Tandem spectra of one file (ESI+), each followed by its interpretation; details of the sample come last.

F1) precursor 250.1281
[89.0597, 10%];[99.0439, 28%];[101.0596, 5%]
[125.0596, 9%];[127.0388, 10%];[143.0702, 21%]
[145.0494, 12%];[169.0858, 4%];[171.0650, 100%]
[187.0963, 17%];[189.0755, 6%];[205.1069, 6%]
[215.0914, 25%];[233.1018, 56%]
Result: C10H20NO6+; most likely C10H16O6 as [M+NH4]+. No structure assigned. Estimated probability 1.00. Elutes at 1.3 min.
Peak assignments: 233.1018 C10H17O6+ (NH3 lost); 215.0914 C10H15O5+ (H2O + NH3 lost); 205.1069 C9H17O5+ (CH3NO lost); 189.0755 C8H13O5+ (C2H7NO lost); 187.0963 C9H15O4+ (CH5NO2 lost); 171.0650 C8H11O4+ (C2H9NO2 lost); 169.0858 C9H13O3+ (CH7NO3 lost); 145.0494 C6H9O4+ (C4H11NO2 lost); 143.0702 C7H11O3+ (C3H9NO3 lost); 127.0388 C6H7O3+ (C4H13NO3 lost); 125.0596 C7H9O2+ (C3H11NO4 lost); 101.0596 C5H9O2+ (C5H11NO4 lost); 99.0439 C5H7O2+ (C5H13NO4 lost); 89.0597 C4H9O2+ (C6H11NO4 lost)

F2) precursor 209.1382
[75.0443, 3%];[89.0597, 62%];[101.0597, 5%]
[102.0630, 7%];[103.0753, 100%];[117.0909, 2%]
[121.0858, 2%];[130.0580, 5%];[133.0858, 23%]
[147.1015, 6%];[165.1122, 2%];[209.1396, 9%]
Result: Ion formula C9H21O5+; adduct and structure open. Likely class: Organooxygen compounds. Estimated probability 1.00. Elutes at 1.1 min.
Peak assignments: 209.1396 C9H21O5+ precursor; 147.1015 C7H15O3+ (C2H6O2 lost); 133.0858 C6H13O3+ (C3H8O2 lost); 103.0753 C5H11O2+ (C4H10O3 lost); 101.0597 C5H9O2+ (C4H12O3 lost); 89.0597 C4H9O2+ (C5H12O3 lost)

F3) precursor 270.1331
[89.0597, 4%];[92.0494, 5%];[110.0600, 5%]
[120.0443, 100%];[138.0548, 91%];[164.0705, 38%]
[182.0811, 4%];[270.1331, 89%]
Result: Ion formula C13H20NO5+; adduct and structure open. Likely class: Pyridines and derivatives. Estimated probability 0.96. Elutes at 1.2 min.
Peak assignments: 270.1331 C13H20NO5+ precursor; 182.0811 C9H12NO3+ (C4H8O2 lost); 164.0705 C9H10NO2+ (C4H10O3 lost); 138.0548 C7H8NO2+ (C6H12O3 lost); 120.0443 C7H6NO+ (C6H14O4 lost); 110.0600 C6H8NO+ (C7H12O4 lost); 92.0494 C6H6N+ (C7H14O5 lost); 89.0597 C4H9O2+ (C9H11NO3 lost)

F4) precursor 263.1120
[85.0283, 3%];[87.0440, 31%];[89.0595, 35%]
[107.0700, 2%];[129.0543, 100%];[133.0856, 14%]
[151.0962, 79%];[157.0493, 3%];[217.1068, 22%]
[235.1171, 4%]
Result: Ion formula C11H19O7+; adduct and structure open. Estimated probability 0.95. Elutes at 1.4 min.
Ranked candidates for C11H18O7 [M+H]+: O=C1CCC(O)C(=O)OCCOCCOCCO1 (in silico) (8%); CC(=COCCOCCOCCO)C(=O)OC=O (4%); 1,4,7,10,13-pentaoxacyclohexadecane-14,16-dione, O=C1CC(=O)OCCOCCOCCOCCO1 (3%); not listed (85%)
Peak assignments: 217.1068 C10H17O5+ (CH2O2 lost); 151.0962 C6H15O4+ (C5H4O3 lost); 133.0856 C6H13O3+ (C5H6O4 lost); 129.0543 C6H9O3+ (C5H10O4 lost); 89.0595 C4H9O2+ (C7H10O5 lost); 87.0440 C4H7O2+ (C7H12O5 lost)

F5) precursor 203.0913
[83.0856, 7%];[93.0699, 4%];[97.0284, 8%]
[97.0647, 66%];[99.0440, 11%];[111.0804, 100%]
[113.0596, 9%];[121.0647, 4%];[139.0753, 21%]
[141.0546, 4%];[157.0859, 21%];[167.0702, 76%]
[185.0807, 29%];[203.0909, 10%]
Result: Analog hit: Quinic acid | O=C(O)C1(O)CC(O)C(O)C(O)C1 | [M+H-H2O]+ | delta +28.0313 | +C2H4. Ion formula C9H15O5+. Treat the relationship as a lead only. Elutes at 1.2 min.
Peak assignments: 203.0909 C9H15O5+ precursor; 185.0807 C9H13O4+ (H2O lost); 167.0702 C9H11O3+ (2 H2O lost); 157.0859 C8H13O3+ (CH2O2 lost); 141.0546 C7H9O3+ (C2H6O2 lost); 139.0753 C8H11O2+ (CH2O2 + H2O lost); 121.0647 C8H9O+ (CH6O4 lost); 113.0596 C6H9O2+ (C3H6O3 lost); 111.0804 C7H11O+ (C2H4O4 lost); 97.0647 C6H9O+ (C3H6O4 lost); 97.0284 C5H5O2+ (C4H10O3 lost); 93.0699 C7H9+ (C2H6O5 lost); 83.0856 C6H11+ (C3H4O5 lost)

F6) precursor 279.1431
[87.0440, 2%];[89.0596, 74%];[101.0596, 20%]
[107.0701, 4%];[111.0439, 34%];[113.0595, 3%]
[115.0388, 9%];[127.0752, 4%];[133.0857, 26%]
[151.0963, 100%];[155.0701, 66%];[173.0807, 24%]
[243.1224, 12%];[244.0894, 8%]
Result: C12H23O7+; most likely C12H22O7 as [M+H]+. No structure assigned. Estimated probability 0.96. Elutes at 1.5 min.
Peak assignments: 243.1224 C12H19O5+ (2 H2O lost); 173.0807 C8H13O4+ (C4H10O3 lost); 151.0963 C6H15O4+ (C6H8O3 lost); 133.0857 C6H13O3+ (C6H10O4 lost); 127.0752 C7H11O2+ (C5H12O5 lost); 115.0388 C5H7O3+ (C7H16O4 lost); 111.0439 C6H7O2+ (C6H16O5 lost); 107.0701 C4H11O3+ (C8H12O4 lost); 101.0596 C5H9O2+ (C7H14O5 lost); 89.0596 C4H9O2+ (C8H14O5 lost)

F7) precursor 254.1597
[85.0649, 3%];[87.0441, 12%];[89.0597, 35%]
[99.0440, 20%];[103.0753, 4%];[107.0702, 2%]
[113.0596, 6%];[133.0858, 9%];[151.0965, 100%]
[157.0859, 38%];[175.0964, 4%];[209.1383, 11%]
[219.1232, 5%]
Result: C10H24NO6+; most likely C10H20O6 as [M+NH4]+. No structure assigned. Estimated probability 0.94. Elutes at 1.2 min.
Peak assignments: 219.1232 C10H19O5+ (H2O + NH3 lost); 209.1383 C9H21O5+ (CH3NO lost); 175.0964 C8H15O4+ (C2H9NO2 lost); 157.0859 C8H13O3+ (C2H11NO3 lost); 151.0965 C6H15O4+ (C4H9NO2 lost); 133.0858 C6H13O3+ (C4H11NO3 lost); 113.0596 C6H9O2+ (C4H15NO4 lost); 103.0753 C5H11O2+ (C5H13NO4 lost); 99.0440 C5H7O2+ (C5H17NO4 lost); 89.0597 C4H9O2+ (C6H15NO4 lost); 87.0441 C4H7O2+ (C6H17NO4 lost)

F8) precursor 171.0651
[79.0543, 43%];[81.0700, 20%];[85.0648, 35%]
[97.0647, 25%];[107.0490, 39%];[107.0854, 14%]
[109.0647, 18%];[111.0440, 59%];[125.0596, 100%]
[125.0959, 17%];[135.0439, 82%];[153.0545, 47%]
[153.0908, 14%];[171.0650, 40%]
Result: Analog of Hydroxyphenyllactic acid (O=C(O)C(O)Cc1ccc(O)cc1); mass difference -12.0000, -C. That gives C8H10O4 ([M+H]+). The formula is firmer than the structure. Elutes at 1.2 min.
Peak assignments: 171.0650 C8H11O4+ precursor; 153.0545 C8H9O3+ (H2O lost); 135.0439 C8H7O2+ (2 H2O lost); 125.0596 C7H9O2+ (CH2O2 lost); 111.0440 C6H7O2+ (C2H4O2 lost); 109.0647 C7H9O+ (CH2O3 lost); 107.0490 C7H7O+ (CH2O2 + H2O lost); 97.0647 C6H9O+ (C2H2O3 lost); 85.0648 C5H9O+ (C3H2O3 lost); 81.0700 C6H9+ (C2H2O4 lost); 79.0543 C6H7+ (C2H4O4 lost)

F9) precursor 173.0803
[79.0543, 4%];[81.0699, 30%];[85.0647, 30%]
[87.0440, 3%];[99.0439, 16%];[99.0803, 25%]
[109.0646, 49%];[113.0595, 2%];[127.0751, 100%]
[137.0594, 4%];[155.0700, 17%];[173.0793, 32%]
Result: Ion formula C8H13O4+; adduct and structure open. Estimated probability 1.00. Possibly an in-source product of F6. Elutes at 1.5 min.
Peak assignments: 173.0793 C8H13O4+ precursor; 155.0700 C8H11O3+ (H2O lost); 127.0751 C7H11O2+ (CH2O2 lost); 109.0646 C7H9O+ (CH2O2 + H2O lost); 99.0803 C6H11O+ (C2H2O3 lost); 99.0439 C5H7O2+ (C3H6O2 lost); 85.0647 C5H9O+ (C3H4O3 lost); 81.0699 C6H9+ (C2H4O4 lost)

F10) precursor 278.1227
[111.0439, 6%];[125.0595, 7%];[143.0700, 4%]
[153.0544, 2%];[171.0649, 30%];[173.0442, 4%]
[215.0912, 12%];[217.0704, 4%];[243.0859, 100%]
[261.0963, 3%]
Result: C11H20NO7+; most likely C11H16O7 as [M+NH4]+. No structure assigned. Estimated probability 0.99. Elutes at 1.4 min.
Peak assignments: 243.0859 C11H15O6+ (H2O + NH3 lost); 217.0704 C9H13O6+ (C2H7NO lost); 215.0912 C10H15O5+ (CH5NO2 lost); 173.0442 C7H9O5+ (C4H11NO2 lost); 171.0649 C8H11O4+ (C3H9NO3 lost); 125.0595 C7H9O2+ (C4H11NO5 lost); 111.0439 C6H7O2+ (C5H13NO5 lost)

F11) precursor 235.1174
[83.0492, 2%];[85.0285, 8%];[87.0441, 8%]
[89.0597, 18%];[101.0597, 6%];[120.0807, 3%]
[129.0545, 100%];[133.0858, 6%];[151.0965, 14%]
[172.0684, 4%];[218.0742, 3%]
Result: Ion formula C10H19O6+; adduct and structure open. Estimated probability 1.00. Elutes at 1.3 min.
Peak assignments: 151.0965 C6H15O4+ (C4H4O2 lost); 133.0858 C6H13O3+ (C4H6O3 lost); 129.0545 C6H9O3+ (C4H10O3 lost); 101.0597 C5H9O2+ (C5H10O4 lost); 89.0597 C4H9O2+ (C6H10O4 lost); 87.0441 C4H7O2+ (C6H12O4 lost); 85.0285 C4H5O2+ (C6H14O4 lost)

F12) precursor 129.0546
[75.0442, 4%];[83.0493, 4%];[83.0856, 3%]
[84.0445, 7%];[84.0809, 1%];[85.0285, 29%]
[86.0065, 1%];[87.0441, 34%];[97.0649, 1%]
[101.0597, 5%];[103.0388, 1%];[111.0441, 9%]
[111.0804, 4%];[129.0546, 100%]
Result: Ion formula C6H9O3+; adduct and structure open. Estimated probability 0.99. Elutes at 1.3 min.
Peak assignments: 129.0546 C6H9O3+ precursor; 111.0441 C6H7O2+ (H2O lost); 101.0597 C5H9O2+ (CO lost); 87.0441 C4H7O2+ (C2H2O lost); 85.0285 C4H5O2+ (C2H4O lost); 83.0493 C5H7O+ (CH2O2 lost); 75.0442 C3H7O2+ (C3H2O lost)

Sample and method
Source: Homo sapiens
MS platform: Q Exactive
Preparation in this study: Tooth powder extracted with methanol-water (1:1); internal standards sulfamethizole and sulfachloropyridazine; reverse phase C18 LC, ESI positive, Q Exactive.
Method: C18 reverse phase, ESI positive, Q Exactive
Material: tooth powder
Extract: methanol-water (1:1)
Clinical group: no disease reported
Title: phase2 1000 teeth
